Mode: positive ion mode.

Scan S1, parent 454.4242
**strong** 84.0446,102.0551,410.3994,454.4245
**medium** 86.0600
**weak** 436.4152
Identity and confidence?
C28H56NO3+ fits the precursor and fragments; [M+H]+ of C28H55NO3. Structure not assigned. Retention 423 s.
Fragment ions: m/z 84.0446 C4H6NO+ | m/z 86.0600 C4H8NO+ | m/z 102.0551 C4H8NO2+ | m/z 410.3994 C26H52NO2+ | m/z 454.4245 C28H56NO3+ precursor

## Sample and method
MS platform: Q-Exactive
Study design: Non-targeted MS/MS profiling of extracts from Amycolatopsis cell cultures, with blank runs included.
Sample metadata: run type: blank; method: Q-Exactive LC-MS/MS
Project: Amycolatopsis Extracts
Accession: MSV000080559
